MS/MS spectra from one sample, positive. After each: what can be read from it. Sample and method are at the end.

spec = Spectrum(Title="S1", Precursor=409.3465, Charge="1+", productMz=[409.346, 211.148, 391.335, 95.085, 109.101, 197.133, 157.101, 81.070, 225.163, 183.116], relInt=[999, 454, 417, 401, 380, 377, 370, 325, 320, 293], label=["precursor", "C16H19+ (C13H26O lost)", "C29H43+ (H2O lost)", "C7H11+", "C8H13+", "C15H17+", "C12H13+", "C6H9+", "C17H21+ (C12H24O lost)", "C14H15+"])
Result: Ion formula C29H45O+; adduct and structure open. Confidence 0.97. Elutes at 17.8 min.
Candidates, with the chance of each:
CCC(C)C(C)C=CC(C)C1CCC2C3=CC(O)C4(O)CC(O)CCC4(C)C3CCC21C as [M+H-2H2O]+, p=6%
CCC(C=CC(C)C1CC=C2C3=CC=C4CC(O)CCC4(C)C3CCC21C)C(C)C as [M+H]+, p=4%
23-methylergosta-7, 22-diene-3beta, 5alpha, 6beta-triol, CC(=CC(C)C1CCC2C3=CC(O)C4(O)CC(O)CCC4(C)C3CCC21C)C(C)C(C)C as [M+H-2H2O]+, p=3%
none of these, p=87%

spec = Spectrum(Title="S2", Precursor=344.3515, Charge="1+", productMz=[344.351, 74.060, 71.085], relInt=[999, 254, 16], label=["precursor", "C3H8NO+", "C5H11+"])
Result: Likely formula C21H45NO2 ([M+H]+, ion C21H46NO2+). Confidence 0.99. Elutes at 17.1 min.
Candidates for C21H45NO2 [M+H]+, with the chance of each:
1-amino-3-octadecoxypropan-2-ol, CCCCCCCCCCCCCCCCCCOCC(O)CN, p=11%
2-amino-3-octadecoxypropan-1-ol, CCCCCCCCCCCCCCCCCCOCC(N)CO, p=4%
none of these, p=85%

spec = Spectrum(Title="S3", Precursor=413.3405, Charge="1+", productMz=[173.096, 191.106, 413.341, 175.112, 395.331, 174.099, 192.109, 95.086, 213.127, 145.101], relInt=[999, 810, 632, 244, 200, 134, 83, 65, 63, 57], label=["C12H13O+", "C12H15O2+", "precursor", "C12H15O+", "C28H43O+ (H2O lost)", "", "", "C7H11+", "C15H17O+", "C11H13+"])
Result: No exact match. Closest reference: Ergosterol peroxide, CC(C)C(C)C=CC(C)C1CCC2C1(C)CCC1C23C=CC2(CC(O)CCC12C)OO3 ([M+H-H2O]+ 411.3258), shifted by +2.0157 (+H2). Ion formula C28H45O2+. Reads as two more hydrogens (a reduced form). Treat the relationship as a lead only. Elutes at 17.6 min.

spec = Spectrum(Title="S4", Precursor=413.3402, Charge="1+", productMz=[173.096, 191.107, 413.341, 175.112, 395.331, 192.110, 174.098, 396.336, 145.102, 241.159], relInt=[999, 877, 747, 261, 237, 97, 93, 67, 65, 45], label=["C12H13O+", "C12H15O2+", "precursor", "C12H15O+", "C28H43O+ (H2O lost)", "", "", "", "C11H13+", "C17H21O+ (C11H24O lost)"])
Result: Likely formula C28H44O2 ([M+H]+, ion C28H45O2+). Confidence 0.99. Elutes at 17.6 min.
Candidates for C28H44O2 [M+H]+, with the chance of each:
CC(C)C(C)CCC(C)C1CCC2C3=C(CCC21C)C1(C)CCC(O)CC1=CC3=O (in silico), p=20%
none of these, p=80%

spec = Spectrum(Title="S5", Precursor=752.5570, Charge="1+", productMz=[184.073, 168.078, 752.556, 361.272, 392.291, 362.276, 307.300, 119.085, 79.054, 95.085], relInt=[999, 594, 556, 442, 242, 130, 121, 110, 104, 103], label=["", "C5H15NO3P+", "precursor", "C23H37O3+", "C20H43NO4P+", "", "C21H39O+", "C9H11+", "C6H7+", "C7H11+"])
Result: Ion formula C43H79NO7P+; adduct and structure open. Confidence 1.00. Elutes at 16.8 min.

spec = Spectrum(Title="S6", Precursor=399.3256, Charge="1+", productMz=[173.096, 191.106, 399.326, 175.112, 381.316, 174.099, 192.110, 382.319, 145.101, 95.085], relInt=[999, 781, 706, 231, 223, 121, 118, 71, 68, 55], label=["C12H13O+", "C12H15O2+", "precursor", "C12H15O+", "C27H41O+ (H2O lost)", "", "", "", "C11H13+", "C7H11+"])
Result: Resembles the [M+H-H2O]+ spectrum of Ergosterol peroxide (CC(C)C(C)C=CC(C)C1CCC2C1(C)CCC1C23C=CC2(CC(O)CCC12C)OO3, m/z 411.3258); the precursor differs by -C. Ion formula C27H43O2+. The link is tentative. Elutes at 16.9 min.

spec = Spectrum(Title="S7", Precursor=752.5590, Charge="1+", productMz=[184.073, 168.078, 752.556, 361.273, 392.291, 95.086, 611.538, 91.054, 81.070, 294.314], relInt=[999, 559, 530, 469, 280, 141, 129, 110, 108, 103], label=["", "C5H15NO3P+", "precursor", "C23H37O3+", "C20H43NO4P+", "C7H11+", "C41H71O3+ (C2H8NO4P lost)", "C7H7+", "C6H9+", "C20H40N+"])
Result: Ion formula C43H79NO7P+; adduct and structure open. Confidence 1.00. Elutes at 16.8 min.

spec = Spectrum(Title="S8", Precursor=752.5580, Charge="1+", productMz=[184.073, 752.557, 168.078, 361.273, 392.292, 119.085, 95.085, 294.316, 611.536, 362.277], relInt=[999, 845, 770, 717, 473, 181, 173, 171, 162, 157], label=["", "precursor", "C5H15NO3P+", "C23H37O3+", "C20H43NO4P+", "C9H11+", "C7H11+", "C20H40N+", "C41H71O3+ (C2H8NO4P lost)", ""])
Result: Ion formula C43H79NO7P+; adduct and structure open. Confidence 0.99. Elutes at 17.0 min.

spec = Spectrum(Title="S9", Precursor=752.5556, Charge="1+", productMz=[184.073, 752.557, 168.078, 361.273, 392.292, 611.538, 119.085, 294.316, 362.277, 91.054], relInt=[999, 895, 858, 818, 479, 225, 212, 193, 178, 165], label=["", "precursor", "C5H15NO3P+", "C23H37O3+", "C20H43NO4P+", "C41H71O3+ (C2H8NO4P lost)", "C9H11+", "C20H40N+", "", "C7H7+"])
Result: Ion formula C43H79NO7P+; adduct and structure open. Confidence 0.99. Elutes at 17.1 min.

spec = Spectrum(Title="S10", Precursor=411.3248, Charge="1+", productMz=[173.096, 191.106, 411.325, 393.315, 175.112, 192.111, 174.099, 145.100, 215.143, 147.080], relInt=[999, 916, 827, 220, 198, 125, 123, 86, 79, 64], label=["C12H13O+", "C12H15O2+", "precursor", "C28H41O+ (H2O lost)", "C12H15O+", "", "", "C11H13+", "C15H19O+ (C13H24O lost)", "C10H11O+"])
Result: Ion formula C28H43O2+; adduct and structure open. Confidence 1.00. Elutes at 16.9 min.

spec = Spectrum(Title="S11", Precursor=413.3411, Charge="1+", productMz=[173.096, 191.106, 413.341, 175.111, 395.331, 174.100, 192.110, 396.335, 145.101, 187.111], relInt=[999, 790, 626, 253, 189, 130, 82, 70, 69, 62], label=["C12H13O+", "C12H15O2+", "precursor", "C12H15O+", "C28H43O+ (H2O lost)", "", "", "", "C11H13+", "C13H15O+"])
Result: Likely formula C28H44O2 ([M+H]+, ion C28H45O2+). Class: Steroids and steroid derivatives. Confidence 0.99. Elutes at 17.2 min.
Candidates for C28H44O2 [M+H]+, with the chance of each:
CC(C)C(C)CCC(C)C1CCC2C3=C(CCC21C)C1(C)CCC(O)CC1=CC3=O (in silico), p=20%
none of these, p=80%

spec = Spectrum(Title="S12", Precursor=413.3410, Charge="1+", productMz=[173.095, 191.106, 413.340, 395.330, 175.111, 174.099, 192.110, 396.334, 145.101, 187.112], relInt=[999, 889, 773, 259, 235, 107, 102, 65, 61, 57], label=["C12H13O+", "C12H15O2+", "precursor", "C28H43O+ (H2O lost)", "C12H15O+", "", "", "", "C11H13+", "C13H15O+"])
Result: Level 3: related to the [M+H-H2O]+ ion of Ergosterol peroxide, CC(C)C(C)C=CC(C)C1CCC2C1(C)CCC1C23C=CC2(CC(O)CCC12C)OO3, with +H2 (+2.0157 Da). That gives C28H45O2+. Suggests two more hydrogens (a reduced form). The formula is firmer than the structure. Elutes at 17.4 min.

spec = Spectrum(Title="S13", Precursor=413.3407, Charge="1+", productMz=[173.096, 191.106, 413.341, 175.111, 395.331, 174.099, 192.110, 95.085, 396.334, 145.101], relInt=[999, 792, 676, 230, 201, 112, 90, 66, 65, 57], label=["C12H13O+", "C12H15O2+", "precursor", "C12H15O+", "C28H43O+ (H2O lost)", "", "", "C7H11+", "", "C11H13+"])
Result: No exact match. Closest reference: Ergosterol peroxide, CC(C)C(C)C=CC(C)C1CCC2C1(C)CCC1C23C=CC2(CC(O)CCC12C)OO3 ([M+H-H2O]+ 411.3258), shifted by +2.0157 (+H2). Ion formula C28H45O2+. Probably two more hydrogens (a reduced form); the site is not known. The link is tentative. Elutes at 17.2 min.

spec = Spectrum(Title="S14", Precursor=411.3256, Charge="1+", productMz=[173.096, 191.106, 411.325, 175.112, 393.314, 192.110, 174.099, 145.101, 187.112, 215.142], relInt=[999, 939, 826, 246, 192, 115, 98, 74, 62, 61], label=["C12H13O+", "C12H15O2+", "precursor", "C12H15O+", "C28H41O+ (H2O lost)", "", "", "C11H13+", "C13H15O+", "C15H19O+ (C13H24O lost)"])
Result: Ion formula C28H43O2+; adduct and structure open. Confidence 1.00. Elutes at 16.9 min.

spec = Spectrum(Title="S15", Precursor=344.3517, Charge="1+", productMz=[344.351, 74.060, 85.101, 326.341, 75.064], relInt=[999, 275, 15, 13, 11], label=["precursor", "C3H8NO+", "C6H13+", "C21H44NO+ (H2O lost)", ""])
Result: Likely formula C21H45NO2 ([M+H]+, ion C21H46NO2+). Confidence 0.99. Elutes at 17.6 min.
Candidates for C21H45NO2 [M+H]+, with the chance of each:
1-amino-3-octadecoxypropan-2-ol, CCCCCCCCCCCCCCCCCCOCC(O)CN, p=11%
2-amino-3-octadecoxypropan-1-ol, CCCCCCCCCCCCCCCCCCOCC(N)CO, p=4%
none of these, p=85%

spec = Spectrum(Title="S16", Precursor=752.5562, Charge="1+", productMz=[184.073, 752.555, 361.273, 168.077, 392.291, 344.353, 95.085, 611.538, 294.315, 119.086], relInt=[999, 728, 683, 591, 363, 219, 166, 163, 152, 152], label=["", "precursor", "C23H37O3+", "C5H15NO3P+", "C20H43NO4P+", "C21H46NO2+", "C7H11+", "C41H71O3+ (C2H8NO4P lost)", "C20H40N+", "C9H11+"])
Result: Ion formula C43H79NO7P+; adduct and structure open. Confidence 1.00. Elutes at 17.3 min.

spec = Spectrum(Title="S17", Precursor=752.5575, Charge="1+", productMz=[184.073, 752.557, 361.273, 168.078, 392.292, 344.352, 95.086, 611.538, 91.054, 81.070], relInt=[999, 699, 664, 609, 394, 193, 175, 160, 159, 143], label=["", "precursor", "C23H37O3+", "C5H15NO3P+", "", "C21H46NO2+", "C7H11+", "C41H71O3+ (C2H8NO4P lost)", "C7H7+", "C6H9+"])
Result: Ion formula C43H79NO7P+; adduct and structure open. Class: Glycerophospholipids. Confidence 1.00. Elutes at 17.3 min.

spec = Spectrum(Title="S18", Precursor=344.3518, Charge="1+", productMz=[344.352, 74.060, 92.071, 326.343, 85.100, 71.086], relInt=[999, 269, 15, 15, 12, 11], label=["precursor", "C3H8NO+", "C3H10NO2+", "C21H44NO+ (H2O lost)", "C6H13+", "C5H11+"])
Result: Ion formula C21H46NO2+; adduct and structure open. Confidence 1.00. Elutes at 17.6 min.

spec = Spectrum(Title="S19", Precursor=344.3520, Charge="1+", productMz=[344.352, 74.060, 71.085, 85.101, 92.071], relInt=[999, 259, 14, 13, 12], label=["precursor", "C3H8NO+", "C5H11+", "C6H13+", "C3H10NO2+"])
Result: Likely formula C21H45NO2 ([M+H]+, ion C21H46NO2+). Confidence 0.99. Elutes at 16.9 min.
Candidates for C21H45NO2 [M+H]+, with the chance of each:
1-amino-3-octadecoxypropan-2-ol, CCCCCCCCCCCCCCCCCCOCC(O)CN, p=11%
2-amino-3-octadecoxypropan-1-ol, CCCCCCCCCCCCCCCCCCOCC(N)CO, p=4%
none of these, p=85%

spec = Spectrum(Title="S20", Precursor=752.5570, Charge="1+", productMz=[184.073, 752.556, 361.273, 168.078, 344.351, 392.291, 95.086, 294.314, 119.085, 611.535], relInt=[999, 703, 651, 608, 355, 352, 166, 163, 150, 148], label=["", "precursor", "C23H37O3+", "C5H15NO3P+", "C21H46NO2+", "C20H43NO4P+", "C7H11+", "C20H40N+", "C9H11+", ""])
Result: Ion formula C43H79NO7P+; adduct and structure open. Class: Glycerophospholipids. Confidence 1.00. Elutes at 17.3 min.

spec = Spectrum(Title="S21", Precursor=752.5574, Charge="1+", productMz=[184.073, 361.274, 752.558, 168.078, 392.292, 344.353, 362.277, 93.070, 294.315, 119.085], relInt=[999, 919, 911, 563, 444, 260, 197, 183, 180, 179], label=["", "C23H37O3+", "precursor", "C5H15NO3P+", "", "C21H46NO2+", "", "C7H9+", "C20H40N+", "C9H11+"])
Result: Ion formula C43H79NO7P+; adduct and structure open. Confidence 1.00. Elutes at 17.6 min.

spec = Spectrum(Title="S22", Precursor=413.3413, Charge="1+", productMz=[173.096, 191.107, 413.340, 175.111, 395.330, 192.110, 174.099, 396.333, 95.086, 145.101], relInt=[999, 872, 735, 260, 205, 102, 101, 70, 66, 61], label=["C12H13O+", "C12H15O2+", "precursor", "C12H15O+", "C28H43O+ (H2O lost)", "", "", "", "C7H11+", "C11H13+"])
Result: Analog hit: Ergosterol peroxide | CC(C)C(C)C=CC(C)C1CCC2C1(C)CCC1C23C=CC2(CC(O)CCC12C)OO3 | [M+H-H2O]+ | delta +2.0157 | +H2. That gives C28H45O2+. Suggests two more hydrogens (a reduced form). The link is tentative. Elutes at 17.7 min.

spec = Spectrum(Title="S23", Precursor=413.3405, Charge="1+", productMz=[173.096, 191.106, 413.341, 395.330, 175.112, 174.099, 192.110, 95.085, 145.101, 396.334], relInt=[999, 833, 707, 243, 203, 109, 108, 60, 57, 56], label=["C12H13O+", "C12H15O2+", "precursor", "C28H43O+ (H2O lost)", "C12H15O+", "", "", "C7H11+", "C11H13+", ""])
Result: Likely formula C28H44O2 ([M+H]+, ion C28H45O2+). Class: Steroids and steroid derivatives. Confidence 0.99. Elutes at 17.2 min.
Candidates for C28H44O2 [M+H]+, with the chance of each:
CC(C)C(C)CCC(C)C1CCC2C3=C(CCC21C)C1(C)CCC(O)CC1=CC3=O (in silico), p=20%
none of these, p=80%

spec = Spectrum(Title="S24", Precursor=399.3250, Charge="1+", productMz=[173.096, 191.107, 399.326, 175.111, 381.315, 174.099, 192.110, 95.085, 145.102, 382.319], relInt=[999, 728, 477, 211, 177, 126, 97, 73, 60, 52], label=["C12H13O+", "C12H15O2+", "precursor", "C12H15O+", "C27H41O+ (H2O lost)", "", "", "C7H11+", "C11H13+", ""])
Result: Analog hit: Ergosterol peroxide | CC(C)C(C)C=CC(C)C1CCC2C1(C)CCC1C23C=CC2(CC(O)CCC12C)OO3 | [M+H-H2O]+ | delta -12.0000 | -C. Ion formula C27H43O2+. The scaffold is a hypothesis. Elutes at 16.9 min.

spec = Spectrum(Title="S25", Precursor=391.3352, Charge="1+", productMz=[391.335, 157.101, 159.116, 158.104, 95.085, 389.321, 81.070, 142.078, 105.070, 109.101], relInt=[999, 809, 250, 108, 81, 80, 79, 64, 59, 59], label=["precursor", "C12H13+", "C12H15+", "", "C7H11+", "", "C6H9+", "", "C8H9+", "C8H13+"])
Result: Ion formula C29H43+; adduct and structure open. This ion alone may not settle the call. Confidence 0.93. Elutes at 17.8 min.

spec = Spectrum(Title="S26", Precursor=752.5604, Charge="1+", productMz=[184.073, 168.078, 752.557, 361.274, 392.292, 95.085, 611.536, 119.085, 91.054, 81.070], relInt=[999, 495, 449, 403, 220, 123, 119, 107, 102, 100], label=["", "C5H15NO3P+", "precursor", "C23H37O3+", "", "C7H11+", "C41H71O3+ (C2H8NO4P lost)", "C9H11+", "C7H7+", "C6H9+"])
Result: Ion formula C43H79NO7P+; adduct and structure open. Confidence 1.00. Elutes at 16.8 min.

spec = Spectrum(Title="S27", Precursor=752.5571, Charge="1+", productMz=[184.074, 752.558, 361.274, 168.079, 392.293, 344.352, 611.539, 362.278, 93.070, 119.085], relInt=[999, 834, 780, 601, 438, 275, 201, 190, 186, 173], label=["", "precursor", "C23H37O3+", "C5H15NO3P+", "", "C21H46NO2+", "C41H71O3+ (C2H8NO4P lost)", "", "C7H9+", "C9H11+"])
Result: Ion formula C43H79NO7P+; adduct and structure open. Confidence 1.00. Elutes at 17.5 min.

spec = Spectrum(Title="S28", Precursor=344.3517, Charge="1+", productMz=[344.352, 74.060, 85.101, 326.342, 71.085], relInt=[999, 277, 19, 16, 11], label=["precursor", "C3H8NO+", "C6H13+", "C21H44NO+ (H2O lost)", "C5H11+"])
Result: Ion formula C21H46NO2+; adduct and structure open. Confidence 1.00. Elutes at 17.4 min.

spec = Spectrum(Title="S29", Precursor=752.5576, Charge="1+", productMz=[361.274, 752.559, 184.073, 392.292, 168.078, 611.539, 95.085, 362.278, 93.070, 294.316], relInt=[999, 940, 779, 520, 351, 223, 211, 209, 196, 188], label=["C23H37O3+", "precursor", "", "", "C5H15NO3P+", "C41H71O3+ (C2H8NO4P lost)", "C7H11+", "", "C7H9+", "C20H40N+"])
Result: Ion formula C43H79NO7P+; adduct and structure open. Confidence 1.00. Elutes at 17.8 min.

spec = Spectrum(Title="S30", Precursor=344.3516, Charge="1+", productMz=[344.351, 74.060, 85.101], relInt=[999, 239, 14], label=["precursor", "C3H8NO+", "C6H13+"])
Result: Likely formula C21H45NO2 ([M+H]+, ion C21H46NO2+). Confidence 0.99. Elutes at 17.4 min.
Candidates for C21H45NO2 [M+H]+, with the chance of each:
1-amino-3-octadecoxypropan-2-ol, CCCCCCCCCCCCCCCCCCOCC(O)CN, p=11%
2-amino-3-octadecoxypropan-1-ol, CCCCCCCCCCCCCCCCCCOCC(N)CO, p=4%
none of these, p=85%

spec = Spectrum(Title="S31", Precursor=443.3518, Charge="1+", productMz=[443.351, 425.342, 107.085, 95.086, 407.329, 81.070, 93.070, 173.096, 191.107, 109.101], relInt=[999, 185, 170, 168, 159, 158, 146, 139, 138, 125], label=["precursor", "C29H45O2+ (H2O lost)", "C8H11+", "C7H11+", "C29H43O+ (2 H2O lost)", "C6H9+", "C7H9+", "C12H13O+", "C12H15O2+", "C8H13+"])
Result: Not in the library, but it fragments like Ergosterol peroxide (CC(C)C(C)C=CC(C)C1CCC2C1(C)CCC1C23C=CC2(CC(O)CCC12C)OO3) offset by +14.0157 = +CH2. So [M+H]+ of C29H46O3. Suggests one more CH2 (methylated form or homolog). The link is tentative. Elutes at 17.8 min.

spec = Spectrum(Title="S32", Precursor=752.5568, Charge="1+", productMz=[752.558, 361.274, 184.073, 392.293, 168.078, 611.539, 119.085, 294.316, 362.277, 95.086], relInt=[999, 944, 855, 576, 349, 230, 223, 217, 213, 207], label=["precursor", "C23H37O3+", "", "", "C5H15NO3P+", "C41H71O3+ (C2H8NO4P lost)", "C9H11+", "C20H40N+", "", "C7H11+"])
Result: Ion formula C43H79NO7P+; adduct and structure open. Confidence 1.00. Elutes at 17.8 min.

spec = Spectrum(Title="S33", Precursor=344.3521, Charge="1+", productMz=[344.352, 74.060, 85.101, 92.070], relInt=[999, 279, 18, 15], label=["precursor", "C3H8NO+", "C6H13+", "C3H10NO2+"])
Result: Likely formula C21H45NO2 ([M+H]+, ion C21H46NO2+). Confidence 0.99. Elutes at 17.6 min.
Candidates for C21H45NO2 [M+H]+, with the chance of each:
1-amino-3-octadecoxypropan-2-ol, CCCCCCCCCCCCCCCCCCOCC(O)CN, p=11%
2-amino-3-octadecoxypropan-1-ol, CCCCCCCCCCCCCCCCCCOCC(N)CO, p=4%
none of these, p=85%

spec = Spectrum(Title="S34", Precursor=752.5585, Charge="1+", productMz=[184.073, 168.078, 752.557, 361.273, 392.292, 118.086, 95.085, 611.539, 294.316, 362.276], relInt=[999, 490, 471, 409, 261, 176, 123, 117, 112, 111], label=["", "C5H15NO3P+", "precursor", "C23H37O3+", "C20H43NO4P+", "C5H12NO2+", "C7H11+", "C41H71O3+ (C2H8NO4P lost)", "C20H40N+", ""])
Result: Ion formula C43H79NO7P+; adduct and structure open. Confidence 1.00. Elutes at 16.7 min.

spec = Spectrum(Title="S35", Precursor=344.3518, Charge="1+", productMz=[344.351, 74.060, 85.101, 92.071], relInt=[999, 269, 17, 17], label=["precursor", "C3H8NO+", "C6H13+", "C3H10NO2+"])
Result: Likely formula C21H45NO2 ([M+H]+, ion C21H46NO2+). Confidence 0.99. Elutes at 16.9 min.
Candidates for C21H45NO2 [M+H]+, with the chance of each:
1-amino-3-octadecoxypropan-2-ol, CCCCCCCCCCCCCCCCCCOCC(O)CN, p=11%
2-amino-3-octadecoxypropan-1-ol, CCCCCCCCCCCCCCCCCCOCC(N)CO, p=4%
none of these, p=85%

spec = Spectrum(Title="S36", Precursor=413.3412, Charge="1+", productMz=[173.096, 191.106, 413.340, 395.330, 175.111, 174.099, 192.109, 396.335, 145.101, 95.086], relInt=[999, 849, 790, 234, 233, 121, 103, 77, 69, 61], label=["C12H13O+", "C12H15O2+", "precursor", "C28H43O+ (H2O lost)", "C12H15O+", "", "", "", "C11H13+", "C7H11+"])
Result: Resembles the [M+H-H2O]+ spectrum of Ergosterol peroxide (CC(C)C(C)C=CC(C)C1CCC2C1(C)CCC1C23C=CC2(CC(O)CCC12C)OO3, m/z 411.3258); the precursor differs by +H2. That gives C28H45O2+. Suggests two more hydrogens (a reduced form). The link is tentative. Elutes at 17.4 min.

spec = Spectrum(Title="S37", Precursor=752.5576, Charge="1+", productMz=[184.073, 752.558, 361.273, 168.078, 392.292, 344.352, 95.085, 611.539, 362.277, 119.085], relInt=[999, 921, 885, 568, 535, 249, 206, 190, 189, 180], label=["", "precursor", "C23H37O3+", "C5H15NO3P+", "C20H43NO4P+", "C21H46NO2+", "C7H11+", "C41H71O3+ (C2H8NO4P lost)", "", "C9H11+"])
Result: Ion formula C43H79NO7P+; adduct and structure open. Confidence 1.00. Elutes at 17.6 min.

spec = Spectrum(Title="S38", Precursor=344.3518, Charge="1+", productMz=[344.352, 74.060, 85.101, 71.085, 75.063], relInt=[999, 235, 12, 11, 11], label=["precursor", "C3H8NO+", "C6H13+", "C5H11+", ""])
Result: Likely formula C21H45NO2 ([M+H]+, ion C21H46NO2+). Confidence 0.99. Elutes at 17.1 min.
Candidates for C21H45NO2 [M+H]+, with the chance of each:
1-amino-3-octadecoxypropan-2-ol, CCCCCCCCCCCCCCCCCCOCC(O)CN, p=11%
2-amino-3-octadecoxypropan-1-ol, CCCCCCCCCCCCCCCCCCOCC(N)CO, p=4%
none of these, p=85%

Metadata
Organism or sample type: Orbicella faveolata
MS platform: impact II
Preparation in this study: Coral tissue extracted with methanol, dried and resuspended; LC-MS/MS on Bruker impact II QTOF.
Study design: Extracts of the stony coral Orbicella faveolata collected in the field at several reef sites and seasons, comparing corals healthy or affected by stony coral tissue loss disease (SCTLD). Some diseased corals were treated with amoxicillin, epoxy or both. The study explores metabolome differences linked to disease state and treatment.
Sample: material: coral tissue extract; treatment: epoxy; health: healthy (SCTLD absent); time: Fall; setting: ECA
Dataset: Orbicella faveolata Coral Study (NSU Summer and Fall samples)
